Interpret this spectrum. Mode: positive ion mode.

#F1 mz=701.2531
(116.969,5), (195.036,63), (451.163,7), (645.178,3), (645.200,10) C34H30F3N5O3S+•,
(701.256,100) C37H36F3N6O3S+ (precursor)
-> Formula C37H35F3N6O3S ([M+H]+), rings plus double bonds: 22. No structure assigned. RT = 0.9 min

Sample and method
Source given for the study: Homo sapiens/Rattus norvegicus
Method: QTOF positive mode
Title: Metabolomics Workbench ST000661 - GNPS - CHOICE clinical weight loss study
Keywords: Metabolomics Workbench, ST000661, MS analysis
